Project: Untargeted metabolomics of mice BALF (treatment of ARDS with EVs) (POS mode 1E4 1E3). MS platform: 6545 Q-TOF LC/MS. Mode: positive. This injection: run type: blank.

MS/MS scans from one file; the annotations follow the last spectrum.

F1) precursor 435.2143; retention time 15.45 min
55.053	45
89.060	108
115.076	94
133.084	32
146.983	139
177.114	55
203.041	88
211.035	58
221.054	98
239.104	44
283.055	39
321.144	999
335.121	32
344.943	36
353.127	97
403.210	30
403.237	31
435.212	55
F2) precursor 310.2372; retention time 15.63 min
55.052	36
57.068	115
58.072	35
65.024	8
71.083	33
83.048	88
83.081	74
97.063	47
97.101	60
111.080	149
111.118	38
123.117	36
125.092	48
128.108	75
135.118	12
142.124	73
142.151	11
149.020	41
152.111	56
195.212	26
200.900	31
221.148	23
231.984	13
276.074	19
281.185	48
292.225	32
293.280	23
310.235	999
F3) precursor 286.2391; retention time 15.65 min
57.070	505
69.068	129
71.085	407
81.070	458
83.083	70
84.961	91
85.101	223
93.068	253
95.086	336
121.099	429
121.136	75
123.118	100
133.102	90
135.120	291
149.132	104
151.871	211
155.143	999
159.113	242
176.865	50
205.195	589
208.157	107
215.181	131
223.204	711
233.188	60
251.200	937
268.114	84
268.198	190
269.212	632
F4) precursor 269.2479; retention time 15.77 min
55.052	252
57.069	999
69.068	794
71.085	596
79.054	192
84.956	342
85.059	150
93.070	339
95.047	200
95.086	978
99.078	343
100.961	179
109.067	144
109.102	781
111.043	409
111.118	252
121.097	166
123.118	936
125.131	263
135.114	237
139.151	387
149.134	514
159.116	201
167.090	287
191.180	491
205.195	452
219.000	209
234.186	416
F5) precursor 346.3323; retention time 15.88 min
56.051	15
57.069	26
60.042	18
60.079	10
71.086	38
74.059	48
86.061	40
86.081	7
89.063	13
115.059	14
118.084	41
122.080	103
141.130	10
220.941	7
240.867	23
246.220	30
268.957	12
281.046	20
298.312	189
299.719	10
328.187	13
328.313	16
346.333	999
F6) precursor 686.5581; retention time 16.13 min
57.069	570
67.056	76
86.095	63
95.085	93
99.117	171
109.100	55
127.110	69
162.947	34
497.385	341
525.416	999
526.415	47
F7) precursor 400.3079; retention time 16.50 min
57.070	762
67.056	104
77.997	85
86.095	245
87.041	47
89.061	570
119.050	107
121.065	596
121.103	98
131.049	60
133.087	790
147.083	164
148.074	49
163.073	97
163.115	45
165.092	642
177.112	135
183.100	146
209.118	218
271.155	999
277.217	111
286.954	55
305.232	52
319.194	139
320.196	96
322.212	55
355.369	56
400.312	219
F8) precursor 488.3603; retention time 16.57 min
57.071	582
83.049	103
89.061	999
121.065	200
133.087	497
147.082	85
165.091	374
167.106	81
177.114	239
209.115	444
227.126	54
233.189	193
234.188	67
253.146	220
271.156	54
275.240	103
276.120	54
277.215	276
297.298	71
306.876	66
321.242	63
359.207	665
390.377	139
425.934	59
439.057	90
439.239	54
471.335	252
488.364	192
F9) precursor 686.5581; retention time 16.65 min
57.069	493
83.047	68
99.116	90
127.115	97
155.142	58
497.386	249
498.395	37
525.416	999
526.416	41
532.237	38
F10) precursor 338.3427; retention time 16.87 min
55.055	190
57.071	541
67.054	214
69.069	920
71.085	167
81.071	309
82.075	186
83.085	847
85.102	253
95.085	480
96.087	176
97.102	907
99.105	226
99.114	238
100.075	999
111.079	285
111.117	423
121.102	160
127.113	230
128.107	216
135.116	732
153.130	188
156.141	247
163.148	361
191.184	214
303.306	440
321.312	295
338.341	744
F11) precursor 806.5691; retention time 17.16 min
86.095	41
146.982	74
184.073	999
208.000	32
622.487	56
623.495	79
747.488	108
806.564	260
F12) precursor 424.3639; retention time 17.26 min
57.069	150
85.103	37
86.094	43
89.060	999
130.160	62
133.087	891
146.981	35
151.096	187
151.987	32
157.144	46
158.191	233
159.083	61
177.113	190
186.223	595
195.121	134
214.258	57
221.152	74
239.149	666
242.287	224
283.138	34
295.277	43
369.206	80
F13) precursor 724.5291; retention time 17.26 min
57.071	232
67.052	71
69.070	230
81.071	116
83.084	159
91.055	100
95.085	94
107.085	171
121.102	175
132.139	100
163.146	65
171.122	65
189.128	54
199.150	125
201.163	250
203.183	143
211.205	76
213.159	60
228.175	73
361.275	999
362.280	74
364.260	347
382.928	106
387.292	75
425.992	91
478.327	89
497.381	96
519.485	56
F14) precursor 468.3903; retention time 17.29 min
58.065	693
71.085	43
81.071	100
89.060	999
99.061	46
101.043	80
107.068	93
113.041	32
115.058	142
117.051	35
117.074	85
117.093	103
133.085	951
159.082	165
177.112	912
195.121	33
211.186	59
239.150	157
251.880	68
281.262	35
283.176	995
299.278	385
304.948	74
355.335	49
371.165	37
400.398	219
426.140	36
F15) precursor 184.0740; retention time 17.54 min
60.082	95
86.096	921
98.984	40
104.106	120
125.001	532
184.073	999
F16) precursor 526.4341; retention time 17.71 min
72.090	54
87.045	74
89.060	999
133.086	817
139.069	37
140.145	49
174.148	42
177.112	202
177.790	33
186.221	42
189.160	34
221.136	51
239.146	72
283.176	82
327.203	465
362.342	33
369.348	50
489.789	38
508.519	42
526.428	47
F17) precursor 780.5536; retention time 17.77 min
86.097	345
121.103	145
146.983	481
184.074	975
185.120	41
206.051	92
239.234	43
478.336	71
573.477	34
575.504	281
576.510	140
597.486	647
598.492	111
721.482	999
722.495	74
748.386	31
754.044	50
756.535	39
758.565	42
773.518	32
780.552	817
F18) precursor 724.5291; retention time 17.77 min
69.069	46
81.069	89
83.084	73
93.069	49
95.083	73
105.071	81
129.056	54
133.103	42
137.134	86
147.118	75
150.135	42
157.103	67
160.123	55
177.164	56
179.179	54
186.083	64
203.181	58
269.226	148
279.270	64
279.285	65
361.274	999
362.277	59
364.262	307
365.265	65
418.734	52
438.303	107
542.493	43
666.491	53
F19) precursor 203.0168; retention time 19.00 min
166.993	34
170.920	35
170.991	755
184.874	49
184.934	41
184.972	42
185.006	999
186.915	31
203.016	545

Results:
F1 (435.2143): Likely formula C18H37O8P ([M+Na]+, ion C18H37NaO8P+). Class: Organic phosphoric acids and derivatives.
Ranked candidates for C18H37O8P [M+Na]+: 0.11 bis(2-butoxyethyl) 2-(4-oxobutoxy)ethyl phosphate, CCCCOCCOP(=O)(OCCOCCCC)OCCOCCCC=O | 0.08 CCCCOCCOP(=O)(OCCOCCCC)OCCOC(=O)CCC (in silico) | 0.03 CCCCOCCOP(=O)(OCCOCCCC)OCCOC(=O)C(C)C (in silico) | 0.78 other
Fragment ions: 55.053 = C4H7+ | 89.060 = C4H9O2+ | 115.076 = C6H11O2+ | 177.114 = C8H17O4+ | 435.212 = C18H37NaO8P+ (precursor)
F2 (310.2372): Lauryl diethanolamide, CCCCCCCCCCCC(=O)N(CCO)CCO or a close isomer (C16H33NO3, [M+Na]+). Class: Fatty Acyls. This ion alone may not settle the call.
Fragment ions: 57.068 = C4H9+ | 65.024 = CH5O3+ | 97.063 = C4H10NaO+ | 97.101 = C7H13+ | 111.080 = C7H11O+ | 111.118 = C8H15+ | 123.117 = C9H15+ | 125.092 = C6H14NaO+ | 128.108 = C7H14NO+ | 135.118 = C10H15+ | 142.124 = C8H16NO+ | 195.212 = C14H27+ | 292.225 = C16H31NNaO2+ | 310.235 = C16H33NNaO3+ (precursor)
F3 (286.2391): Likely formula C16H28O3 ([M+NH4]+, ion C16H32NO3+). Estimated probability 0.92.
Fragment ions: 57.070 = C4H9+ | 69.068 = C5H9+ | 71.085 = C5H11+ | 81.070 = C6H9+ | 85.101 = C6H13+ | 93.068 = C7H9+ | 95.086 = C7H11+ | 123.118 = C9H15+ | 133.102 = C10H13+ | 149.132 = C11H17+ | 155.143 = C10H19O+ | 205.195 = C15H25+ | 215.181 = C16H23+ | 223.204 = C15H27O+ | 233.188 = C16H25O+ | 251.200 = C16H27O2+ | 269.212 = C16H29O3+
F4 (269.2479): Composition C17H33O2+; not identified further. Estimated probability 0.95.
Fragment ions: 57.069 = C4H9+ | 69.068 = C5H9+ | 71.085 = C5H11+ | 79.054 = C6H7+ | 93.070 = C7H9+ | 95.086 = C7H11+ | 109.102 = C8H13+ | 111.118 = C8H15+ | 123.118 = C9H15+ | 191.180 = C14H23+ | 205.195 = C15H25+
F5 (346.3323): Composition C20H44NO3+; not identified further.
Ranked candidates for C20H44NO3 [M]+: 0.16 CCCCCCCCCCCCCCCC[N+](O)(CCO)CCO (in silico) | 0.03 CCCCCCCCCCCCCCCC[N+](CO)(CO)CCO (in silico) | 0.81 other
Fragment ions: 56.051 = C3H6N+ | 57.069 = C4H9+ | 71.086 = C5H11+ | 74.059 = C3H8NO+ | 86.061 = C4H8NO+ | 122.080 = C4H12NO3+ | 298.312 = C19H40NO+ | 346.333 = C20H44NO3+ (precursor)
F6 (686.5581): Likely formula C39H72O8 ([M+NH4]+, ion C39H76NO8+). Estimated probability 0.97.
Ranked candidates for C39H72O8 [M+NH4]+: 0.13 CCCCCCCCCC(=O)OCC(COC(=O)C(CC)CCCC)(COC(=O)C(CC)CCCC)COC(=O)C(CC)CCCC (in silico) | 0.87 other
Fragment ions: 57.069 = C4H9+ | 67.056 = C5H7+ | 95.085 = C7H11+ | 99.117 = C7H15+ | 109.100 = C8H13+ | 127.110 = C8H15O+ | 497.385 = C29H53O6+ | 525.416 = C31H57O6+ | 526.415 = C30H56NO6+
F7 (400.3079): Composition C22H42NO5+; not identified further. Class: Benzene and substituted derivatives. Estimated probability 1.00.
Fragment ions: 57.070 = C4H9+ | 67.056 = C5H7+ | 119.050 = C8H7O+ | 121.065 = C8H9O+ | 131.049 = C9H7O+ | 165.092 = C10H13O2+ | 209.118 = C12H17O3+ | 271.155 = C14H23O5+ | 305.232 = C16H33O5+
F8 (488.3603): Composition C26H50NO7+; not identified further. Class: Benzene and substituted derivatives.
Fragment ions: 57.071 = C4H9+ | 83.049 = C5H7O+ | 121.065 = C8H9O+ | 147.082 = C10H11O+ | 165.091 = C10H13O2+ | 167.106 = C10H15O2+ | 209.115 = C12H17O3+ | 227.126 = C12H19O4+ | 233.189 = C16H25O+ | 271.156 = C14H23O5+ | 359.207 = C18H31O7+ | 471.335 = C26H47O7+
F9 (686.5581): Likely formula C39H72O8 ([M+NH4]+, ion C39H76NO8+). Estimated probability 0.98.
Ranked candidates for C39H72O8 [M+NH4]+: 0.13 CCCCCCCCCC(=O)OCC(COC(=O)C(CC)CCCC)(COC(=O)C(CC)CCCC)COC(=O)C(CC)CCCC (in silico) | 0.87 other
Fragment ions: 57.069 = C4H9+ | 99.116 = C7H15+ | 155.142 = C10H19O+ | 497.386 = C29H53O6+ | 525.416 = C31H57O6+ | 526.416 = C30H56NO6+
F10 (338.3427): Level 3: C22H43NO | [M+H]+ | FA 22:1 amide or isomer. (fatty acid amide).
Fragment ions: 55.055 = C4H7+ | 57.071 = C4H9+ | 67.054 = C5H7+ | 69.069 = C5H9+ | 71.085 = C5H11+ | 81.071 = C6H9+ | 83.085 = C6H11+ | 85.102 = C6H13+ | 95.085 = C7H11+ | 97.102 = C7H13+ | 100.075 = C5H10NO+ | 111.079 = C7H11O+ | 111.117 = C8H15+ | 121.102 = C9H13+ | 128.107 = C7H14NO+ | 135.116 = C10H15+ | 163.148 = C12H19+ | 303.306 = C22H39+ | 321.312 = C22H41O+ | 338.341 = C22H44NO+ (precursor)
F11 (806.5691): Likely formula C46H80NO8P ([M+H]+, ion C46H81NO8P+). Class: Glycerophospholipids.
Fragment ions: 86.095 = C5H12N+ | 184.073 = C5H15NO4P+ | 806.564 = C46H81NO8P+ (precursor)
F12 (424.3639): Composition C22H50NO6+; not identified further.
Fragment ions: 57.069 = C4H9+ | 151.096 = C6H15O4+ | 158.191 = C10H24N+ | 186.223 = C12H28N+ | 195.121 = C8H19O5+ | 221.152 = C14H21O2+ | 239.149 = C10H23O6+ | 242.287 = C16H36N+
F13 (724.5291): Composition C41H75NO7P+; not identified further. Class: Glycerophospholipids.
Fragment ions: 57.071 = C4H9+ | 69.070 = C5H9+ | 81.071 = C6H9+ | 83.084 = C6H11+ | 91.055 = C7H7+ | 95.085 = C7H11+ | 107.085 = C8H11+ | 121.102 = C9H13+ | 132.139 = C7H18NO+ | 189.128 = C13H17O+ | 201.163 = C15H21+ | 211.205 = C14H27O+ | 228.175 = C16H22N+ | 361.275 = C23H37O3+ | 364.260 = C18H39NO4P+ | 478.327 = C24H49NO6P+ | 519.485 = C31H68O3P+
F14 (468.3903): Composition C24H54NO7+; not identified further. Estimated probability 0.95.
Fragment ions: 71.085 = C5H11+ | 81.071 = C6H9+ | 239.150 = C10H23O6+ | 283.176 = C12H27O7+
F15 (184.0740): Composition C5H15NO4P+; not identified further. Estimated probability 1.00.
Fragment ions: 86.096 = C5H12N+ | 98.984 = H4O4P+ | 104.106 = C5H14NO+ | 125.001 = C2H6O4P+ | 184.073 = C5H15NO4P+ (precursor)
F16 (526.4341): Likely formula C27H56O8 ([M+NH4]+, ion C27H60NO8+).
Ranked candidates for C27H56O8 [M+NH4]+: 0.19 CCCCCCCCCCCCCOCCOCCOCCOCCOCCOCCOCCO | 0.10 CCCCCCCCCCCC(C)OCCOCCOCCOCCOCCOCCOCCO (in silico) | 0.71 other
Fragment ions: 87.045 = C4H7O2+ | 174.148 = C9H20NO2+ | 186.221 = C12H28N+ | 283.176 = C12H27O7+ | 327.203 = C14H31O8+ | 526.428 = C27H60NO8+ (precursor)
F17 (780.5536): Composition C42H80NNaO8P+; not identified further. Class: Glycerophospholipids.
Fragment ions: 86.097 = C5H12N+ | 721.482 = C39H71NaO8P+ | 780.552 = C42H80NNaO8P+ (precursor)
F18 (724.5291): Composition C41H75NO7P+; not identified further. Class: Glycerophospholipids.
Fragment ions: 69.069 = C5H9+ | 81.069 = C6H9+ | 83.084 = C6H11+ | 93.069 = C7H9+ | 105.071 = C8H9+ | 129.056 = C6H9O3+ | 137.134 = C10H17+ | 147.118 = C11H15+ | 177.164 = C13H21+ | 179.179 = C13H23+ | 203.181 = C15H23+ | 269.226 = C20H29+ | 279.270 = C19H35O+ | 361.274 = C23H37O3+ | 542.493 = C36H64NO2+ | 666.491 = C38H69NO6P+
F19 (203.0168): Likely formula C5H8O7 ([M+Na]+, ion C5H8NaO7+).
Ranked candidates for C5H8O7 [M+Na]+: 0.13 COC(O)(C(=O)O)C(O)C(=O)O (in silico) | 0.06 COC(=O)C(O)C(O)(O)C(=O)O (in silico) | 0.81 other
Fragment ions: 170.991 = C4H4NaO6+ | 185.006 = C5H6NaO6+ | 203.016 = C5H8NaO7+ (precursor)
